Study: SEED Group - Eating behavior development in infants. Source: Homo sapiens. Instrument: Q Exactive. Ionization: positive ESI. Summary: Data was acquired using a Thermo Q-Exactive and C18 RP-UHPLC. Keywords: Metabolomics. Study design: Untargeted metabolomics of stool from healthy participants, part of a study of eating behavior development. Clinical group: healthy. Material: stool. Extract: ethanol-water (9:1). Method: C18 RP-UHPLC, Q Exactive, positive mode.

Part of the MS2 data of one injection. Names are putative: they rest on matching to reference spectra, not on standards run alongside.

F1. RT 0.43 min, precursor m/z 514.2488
strong (>30%): 230.1385 [C11H20NO4+] 258.1332 [C12H20NO5+] 276.1436 [C12H22NO6+]
medium (5-30%): 85.0284 [C4H5O2+] 86.0964 [C5H12N+] 97.0283 [C5H5O2+] 132.1018 [C6H14NO2+] 143.0702 [C7H11O3+] 210.1124 [C11H16NO3+] 248.1489 [C11H22NO5+]
Interpretation: The ion is best explained as C21H40NO13+.

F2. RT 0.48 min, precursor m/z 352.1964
strong (>30%): 258.1332 [C12H20NO5+ (loss of C3H10O3)] 334.1855 [C15H28NO7+ (loss of H2O)]
medium (5-30%): 86.0964 [C5H12N+] 97.0284 [C5H5O2+] 113.0596 [C6H9O2+] 132.1018 [C6H14NO2+] 143.0576 210.1124 212.1280 288.1798 [C14H26NO5+ (loss of CH2O2 + H2O)]
Interpretation: Likely formula C15H29NO8 ([M+H]+, ion C15H30NO8+). Likely class: Carboxylic acids and derivatives.

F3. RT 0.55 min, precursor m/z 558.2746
strong (>30%): 216.1230 [C10H18NO4+] 244.1176 [C11H18NO5+] 262.1280 [C11H20NO6+]
medium (5-30%): 72.0809 [C4H10N+] 85.0284 [C4H5O2+] 97.0283 [C5H5O2+] 118.0861 [C5H12NO2+] 143.0701 [C7H11O3+] 196.0967 [C10H14NO3+] 234.1334 [C10H20NO5+]
Interpretation: Ion formula C23H44NO14+; adduct and structure open.

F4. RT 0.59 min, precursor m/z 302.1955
strong (>30%): 102.0913 [C5H12NO+] 202.1071 [C9H16NO4+ (loss of C6H12O)] 302.1951 [precursor]
medium (5-30%): 81.0699 [C6H9+] 84.0808 [C5H10N+] 86.0964 [C5H12N+] 89.0596 [C4H9O2+] 123.1167 [C9H15+ (loss of C6H13NO5)] 145.0494 [C6H9O4+ (loss of C9H19NO)] 162.0760 [C6H12NO4+ (loss of C9H16O)]
Interpretation: Likely formula C15H27NO5 ([M+H]+, ion C15H28NO5+).
Chance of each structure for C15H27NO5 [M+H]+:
CC1(C)CC(O)CC(C)(C)N1CCOC(=O)CCC(=O)O (30%)
CC1(C)CC(OC(=O)CCC(=O)O)CC(C)(C)N1CCO (30%)
none of these (40%)

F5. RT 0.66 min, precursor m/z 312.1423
strong (>30%): 74.0966 [C4H12N+] 120.0807 [C8H10N+ (loss of C7H12O6)] 248.1279 [C14H18NO3+ (loss of CH2O2 + H2O)] 276.1220 [C15H18NO4+ (loss of 2 H2O)] 294.1327 [C15H20NO5+ (loss of H2O)]
medium (5-30%): 89.0597 [C4H9O2+] 132.0806 [C9H10N+ (loss of C6H12O6)] 145.0732 248.9007 288.9277
Interpretation: Likely formula C15H21NO6 ([M+H]+, ion C15H22NO6+).
Chance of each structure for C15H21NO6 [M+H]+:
CC1OC(O)(CNC(Cc2ccccc2)C(=O)O)C(O)C1O (in silico) (13%)
none of these (87%)

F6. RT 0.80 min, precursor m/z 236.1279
strong (>30%): 190.1224 [C12H16NO+ (loss of CH2O2)] 213.9225
medium (5-30%): 55.9348 119.0728 [C8H9N+•] 172.1120 [C12H14N+ (loss of CH2O2 + H2O)] 183.9119 201.9223 203.9384 212.9641 236.1275 [precursor]
Interpretation: Likely formula C13H17NO3 ([M+H]+, ion C13H18NO3+). Likely class: Carboxylic acids and derivatives.
Chance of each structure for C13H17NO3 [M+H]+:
CC(=O)C(C)NC(Cc1ccccc1)C(=O)O (in silico) (11%)
none of these (89%)

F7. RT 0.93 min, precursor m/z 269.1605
strong (>30%): 110.0712 [C5H8N3+ (loss of C7H13NO3)]
medium (5-30%): 84.9597 89.0596 103.0389 [C4H7O3+ (loss of C8H14N4)] 133.0858 138.0662 [C6H8N3O+ (loss of C6H13NO2)] 156.0768 [C6H10N3O2+ (loss of C6H11NO)] 223.1555 [C11H19N4O+ (loss of CH2O2)] 251.1505 [C12H19N4O2+ (loss of H2O)] 269.1602 [precursor]
Interpretation: C12H20N4O3, [M+H]+: Histidinyl-Isoleucine or an isomer (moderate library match). CCC(C)C(NC(=O)C(N)Cc1cnc[nH]1)C(=O)O The spectrum does not separate it from Histidinyl-Leucine (CC(C)CC(NC(=O)C(N)Cc1c[nH]cn1)C(=O)O). Compound class: Organic acids and derivatives > Carboxylic acids and derivatives.

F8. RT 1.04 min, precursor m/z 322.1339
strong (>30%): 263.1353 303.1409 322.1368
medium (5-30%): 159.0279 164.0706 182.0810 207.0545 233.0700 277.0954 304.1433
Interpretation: Unassigned.

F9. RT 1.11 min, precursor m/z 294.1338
strong (>30%): 86.0965 [C5H12N+] 120.0808 [C8H10N+ (loss of C7H10O5)] 166.0864 [C9H12NO2+ (loss of C6H8O3)] 170.0964 [C12H12N+ (loss of C3H8O5)] 230.1174 [C14H16NO2+ (loss of CH2O2 + H2O)] 248.1279 [C14H18NO3+ (loss of CH2O2)] 294.1332 [precursor]
medium (5-30%): 72.0810 [C4H10N+] 84.0445 [C4H6NO+] 257.9673
Interpretation: Likely formula C15H19NO5 ([M+H]+, ion C15H20NO5+). Likely class: Carboxylic acids and derivatives.
Chance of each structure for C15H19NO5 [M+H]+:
6-[(1-carboxy-2-phenylethyl)amino]-6-oxohexanoic acid, O=C(O)CCCCC(=O)NC(Cc1ccccc1)C(=O)O (in silico) (9%)
CC(=O)C(CCC(=O)O)NC(Cc1ccccc1)C(=O)O (in silico) (4%)
none of these (87%)

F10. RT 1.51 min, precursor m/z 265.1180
strong (>30%): 120.0807 130.0498 [C5H8NO3+ (loss of C8H9NO)]
medium (5-30%): 72.0809 84.0444 [C4H6NO+ (loss of C9H11NO3)] 91.0543 [C7H7+ (loss of C6H10N2O4)] 122.0712 129.0656 [C5H9N2O2+ (loss of C8H8O2)] 135.0028 136.0755 [C8H10NO+ (loss of C5H7NO3)] 147.0763 [C5H11N2O3+ (loss of C8H6O)]
Interpretation: [M+H]+ of C13H16N2O4. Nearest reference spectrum Phenylacetylglutamine, NC(=O)CCC(NC(=O)Cc1ccccc1)C(=O)O; the fit is partial, so an isomer is as likely. Belongs to Carboxylic acids and derivatives.

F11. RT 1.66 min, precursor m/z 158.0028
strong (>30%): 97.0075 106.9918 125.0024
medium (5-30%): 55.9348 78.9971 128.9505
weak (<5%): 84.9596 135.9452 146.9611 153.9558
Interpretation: Not annotated.

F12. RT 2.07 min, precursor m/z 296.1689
strong (>30%): 87.0441 [C4H7O2+] 89.0596 [C4H9O2+] 103.0389 [C4H7O3+ (loss of C8H19NO4)] 136.0756
medium (5-30%): 131.0701 [C6H11O3+ (loss of C6H15NO4)] 133.0858 147.0650 [C6H11O4+ (loss of C6H15NO3)] 177.1120 [C8H17O4+ (loss of C4H9NO3)] 232.9277 279.1429 [C12H23O7+ (loss of NH3)]
Interpretation: Ion formula C12H26NO7+; adduct and structure open.

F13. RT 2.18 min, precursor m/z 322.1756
strong (>30%): 138.0913 [C8H12NO+ (loss of C8H12N2O3)] 181.0971 [C9H13N2O2+ (loss of C7H11NO2)]
medium (5-30%): 108.0443 [C6H6NO+] 163.0866 [C9H11N2O+ (loss of C7H13NO3)] 168.0655 [C8H10NO3+ (loss of C8H14N2O)] 185.0920 [C8H13N2O3+ (loss of C8H11NO)]
weak (<5%): 124.0756 150.0548 182.1007 322.1761 [precursor]
Interpretation: Best ion formula, uncertain: C16H24N3O4+. Another ion of the same compound would help confirm this.

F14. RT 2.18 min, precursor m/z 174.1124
strong (>30%): 86.0965 [C5H12N+ (loss of C3H4O3)]
medium (5-30%): 91.0542 128.1069 [C7H14NO+ (loss of CH2O2)] 132.1019 [C6H14NO2+ (loss of C2H2O)]
weak (<5%): 56.9652 84.9597 87.0997 114.0914 158.0125 174.1131 [precursor]
Interpretation: C8H15NO3, seen as [M+H]+. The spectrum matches N-acetyl-l-leucine, CC(=O)NC(CC(C)C)C(=O)O (MSI level 2). The isomer N-Acetyl-D-allo-isoleucine (CCC(C)C(NC(C)=O)C(=O)O) fits about as well. Compound class: Organic acids and derivatives / Carboxylic acids and derivatives.

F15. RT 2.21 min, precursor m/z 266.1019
strong (>30%): 84.0445 [C4H6NO+ (loss of C9H10O4)] 91.0542 [C7H7+ benzyl/tropylium] 130.0499 [C5H8NO3+ (loss of C8H8O2)] 148.0604 [C5H10NO4+ (*NC(CCC(=O)O)C(=O)O)]
medium (5-30%): 102.0549 [C4H8NO2+ (loss of C9H8O3)]
weak (<5%): 72.0810 120.0808 131.0534 220.0970 [C12H14NO3+ (loss of CH2O2)] 266.1021 [precursor]
Interpretation: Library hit: N-Phenylacetylglutamic acid; C13H15NO5; [M+H]+; O=C(O)CCC(NC(=O)Cc1ccccc1)C(=O)O. Compound class: Organic acids and derivatives / Carboxylic acids and derivatives.

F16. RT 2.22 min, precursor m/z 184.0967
strong (>30%): 84.0808 [C5H10N+ (loss of C4H4O3)] 84.9598 124.0757 [C7H10NO+ (loss of C2H4O2)] 184.0968 [precursor]
medium (5-30%): 102.9702 110.0600 [C6H8NO+ (loss of C3H6O2)] 113.9637 138.0913 [C8H12NO+ (loss of CH2O2)] 162.0073 166.0863 [C9H12NO2+ (loss of H2O)]
Interpretation: Ion formula C9H14NO3+; adduct and structure open.

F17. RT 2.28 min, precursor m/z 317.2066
strong (>30%): 84.0809 [C5H10N+] 129.1022 [C6H13N2O+ (loss of C9H16O4)] 317.2073 [precursor]
medium (5-30%): 86.0965 [C5H12N+] 97.1011 [C7H13+] 102.0914 [C5H12NO+] 130.0863 [C6H12NO2+ (loss of C9H17NO3)] 147.1129 [C6H15N2O2+ (loss of C9H14O3)] 275.1092 281.1857 [C15H25N2O3+ (loss of 2 H2O)]
Interpretation: Likely formula C15H28N2O5 ([M+H]+, ion C15H29N2O5+). Likely class: Carboxylic acids and derivatives.
Chance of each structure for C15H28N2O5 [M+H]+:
9-[[(1S)-5-amino-1-carboxypentyl]amino]-9-oxononanoic acid, NCCCCC(NC(=O)CCCCCCCC(=O)O)C(=O)O (in silico) (17%)
9-[[(5S)-5-amino-5-carboxypentyl]amino]-9-oxononanoic acid, NC(CCCCNC(=O)CCCCCCCC(=O)O)C(=O)O (11%)
none of these (72%)

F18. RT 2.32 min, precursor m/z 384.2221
strong (>30%): 89.0597 [C4H9O2+] 102.0549 [C4H8NO2+] 103.0389 [C4H7O3+] 133.0859
medium (5-30%): 73.0287 [C3H5O2+] 87.0441 [C4H7O2+] 131.0702 [C6H11O3+] 314.8811 384.2225 [precursor]
weak (<5%): 238.0391
Interpretation: Likely formula C16H33NO9 ([M+H]+, ion C16H34NO9+). Likely class: Carboxylic acids and derivatives.
Chance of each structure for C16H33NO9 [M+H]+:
CNC(=O)OCCOCCOCCOCCOCCOCCOCCO (24%)
NC(=O)COCCOCCOCCOCCOCCOCCOCCO (in silico) (12%)
none of these (64%)

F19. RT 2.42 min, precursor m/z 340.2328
strong (>30%): 87.0441 [C4H7O2+] 89.0597 [C4H9O2+] 340.2326 [precursor]
medium (5-30%): 59.0496 [C3H7O+] 84.0445 [C4H6NO+] 103.0388 [C4H7O3+] 131.0704 [C6H11O3+] 133.0858 175.0967 [C8H15O4+ (loss of C7H19NO3)] 322.2484
Interpretation: Ion formula C15H34NO7+; adduct and structure open. Another ion of the same compound would help confirm this.

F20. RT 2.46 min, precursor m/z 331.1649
strong (>30%): 254.1173 [C16H16NO2+ (loss of C2H7NO2)]
medium (5-30%): 72.0810 [C4H10N+] 86.0964 [C5H12N+] 224.1071 [C15H14NO+ (loss of C3H9NO3)] 239.1176 [C15H15N2O+ (loss of C3H8O3)] 255.1205 281.1279 [C17H17N2O2+ (loss of CH6O2)] 282.1116 [C17H16NO3+ (loss of CH7NO)] 296.1272 [C18H18NO3+ (loss of H2O + NH3)] 299.1384 [C17H19N2O3+ (loss of CH4O)]
Interpretation: Likely formula C18H22N2O4 ([M+H]+, ion C18H23N2O4+).

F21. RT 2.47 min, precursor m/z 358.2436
strong (>30%): 89.0597 [C4H9O2+] 133.0858
medium (5-30%): 59.0496 [C3H7O+] 70.0654 84.0809 87.0440 [C4H7O2+] 129.1020 147.1016 [C7H15O3+] 177.1118 [C8H17O4+ (loss of C7H19NO4)] 341.2169 [C15H33O8+ (loss of NH3)]
Interpretation: Likely formula C15H32O8 ([M+NH4]+, ion C15H36NO8+). Likely class: Organooxygen compounds.
Chance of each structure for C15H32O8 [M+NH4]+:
COCCOCCOCCOCCOCCOCCOCCO (30%)
OCCCOCCOCCOCCOCCOCCOCCO (19%)
CC(O)COCCOCCOCCOCCOCCOCCO (17%)
CC(CO)OCCOCCOCCOCCOCCOCCO (in silico) (3%)
none of these (31%)

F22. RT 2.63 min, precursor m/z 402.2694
strong (>30%): 89.0596 [C4H9O2+] 133.0858
medium (5-30%): 59.0495 [C3H7O+] 87.0440 [C4H7O2+] 103.0752 [C5H11O2+] 147.1014 [C7H15O3+] 177.1120 [C8H17O4+] 385.2428 [C17H37O9+ (loss of NH3)]
weak (<5%): 191.1279 232.9275
Interpretation: Likely formula C17H36O9 ([M+NH4]+, ion C17H40NO9+). Likely class: Organooxygen compounds.
Chance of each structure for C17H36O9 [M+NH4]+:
COCCOCCOCCOCCOCCOCCOCCOCCO (23%)
OCCOCCOCCOCCCOCCOCCOCCOCCO (in silico) (6%)
OCCOCCOCCCOCCOCCOCCOCCOCCO (in silico) (3%)
none of these (68%)

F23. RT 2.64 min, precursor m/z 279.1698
strong (>30%): 86.0965 [C5H12N+ (loss of C10H11NO3)] 120.0807 [C8H10N+ (loss of C7H13NO3)]
medium (5-30%): 69.0702 [C5H9+] 124.0869 156.0112 166.0862 [C9H12NO2+ (loss of C6H11NO)] 204.0437 205.0908 227.1042
weak (<5%): 279.1701 [precursor]
Interpretation: Likely formula C15H22N2O3 ([M+H]+, ion C15H23N2O3+). Likely class: Carboxylic acids and derivatives.
Chance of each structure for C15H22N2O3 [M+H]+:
H-Ile-Phe, CCC(C)C(N)C(=O)NC(Cc1ccccc1)C(=O)O (16%)
H-Leu-Phe-OH, CC(C)CC(N)C(=O)NC(Cc1ccccc1)C(=O)O (12%)
none of these (72%)

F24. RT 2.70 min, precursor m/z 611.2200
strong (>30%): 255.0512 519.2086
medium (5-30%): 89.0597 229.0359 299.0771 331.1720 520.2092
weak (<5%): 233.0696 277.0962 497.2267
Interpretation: C33H34F3N2O4S+ fits the precursor and fragments; [M+H]+ of C33H33F3N2O4S. Structure not assigned.

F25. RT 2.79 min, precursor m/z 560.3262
strong (>30%): 87.0440 [C4H7O2+] 89.0597 [C4H9O2+] 99.0439 [C5H7O2+] 133.0858
medium (5-30%): 69.0337 [C4H5O+] 83.0492 [C5H7O+] 111.0439 [C6H7O2+] 155.0701 [C8H11O3+] 177.1120 [C8H17O4+] 543.3008 [C24H47O13+ (loss of NH3)]
Interpretation: Likely formula C24H46O13 ([M+NH4]+, ion C24H50NO13+).

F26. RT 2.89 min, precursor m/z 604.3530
strong (>30%): 87.0440 [C4H7O2+] 89.0597 [C4H9O2+] 99.0439 [C5H7O2+] 133.0858
medium (5-30%): 69.0337 [C4H5O+] 83.0492 [C5H7O+] 111.0439 [C6H7O2+] 125.0596 [C7H9O2+] 155.0701 [C8H11O3+] 177.1120 [C8H17O4+]
Interpretation: Likely formula C26H50O14 ([M+NH4]+, ion C26H54NO14+).

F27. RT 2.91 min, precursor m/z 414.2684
strong (>30%): 87.0441 [C4H7O2+] 89.0597 [C4H9O2+] 115.0753 [C6H11O2+] 133.0858
medium (5-30%): 73.0286 [C3H5O2+] 177.1121 [C8H17O4+] 414.2696 [precursor]
weak (<5%): 88.0474 120.0444 159.1014
Interpretation: Likely formula C18H36O9 ([M+NH4]+, ion C18H40NO9+). Likely class: Organooxygen compounds.
Chance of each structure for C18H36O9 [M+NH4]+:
C=COCCOCCOCCOCCOCCOCCOCCOCCO (46%)
CCCC(=O)OCCOCCOCCOCCOCCOCCOCCO (5%)
1,4,7,10,13,16,19,22,25-nonaoxacycloheptacosane, C1COCCOCCOCCOCCOCCOCCOCCOCCO1 (3%)
none of these (46%)

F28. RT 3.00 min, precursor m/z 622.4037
strong (>30%): 89.0596 [C4H9O2+] 133.0858
medium (5-30%): 87.0440 [C4H7O2+] 103.0388 [C4H7O3+] 131.0702 [C6H11O3+] 177.1120 [C8H17O4+]
weak (<5%): 147.0647 175.0964 191.0913 447.3463
Interpretation: Likely formula C27H56O14 ([M+NH4]+, ion C27H60NO14+). Likely class: Organooxygen compounds.
Chance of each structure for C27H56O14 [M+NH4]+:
COCCOCCOCCOCCOCCOCCOCCOCCOCCOCCOCCOCCOCCO (30%)
CC(O)COCCOCCOCCOCCOCCOCCOCCOCCOCCOCCOCCOCCO (in silico) (4%)
none of these (66%)

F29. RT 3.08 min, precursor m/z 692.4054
strong (>30%): 87.0440 [C4H7O2+] 89.0596 [C4H9O2+] 133.0858
medium (5-30%): 69.0337 [C4H5O+] 83.0490 [C5H7O+] 99.0439 [C5H7O2+] 111.0439 [C6H7O2+] 125.0597 [C7H9O2+] 155.0701 [C8H11O3+] 177.1120 [C8H17O4+]
Interpretation: Likely formula C30H58O16 ([M+NH4]+, ion C30H62NO16+).

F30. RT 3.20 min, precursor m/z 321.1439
strong (>30%): 285.1227 [C16H17N2O3+ (loss of 2 H2O)]
medium (5-30%): 86.0964 [C5H12N+] 242.1004 243.1129 [C14H15N2O2+ (loss of C2H6O3)] 257.1274 [C15H17N2O2+ (loss of CH2O2 + H2O)] 258.1116 [C15H16NO3+ (loss of CH5NO2)] 284.1110 286.1286 303.1334 [C16H19N2O4+ (loss of H2O)] 304.1139
Interpretation: Likely formula C16H20N2O5 ([M+H]+, ion C16H21N2O5+).
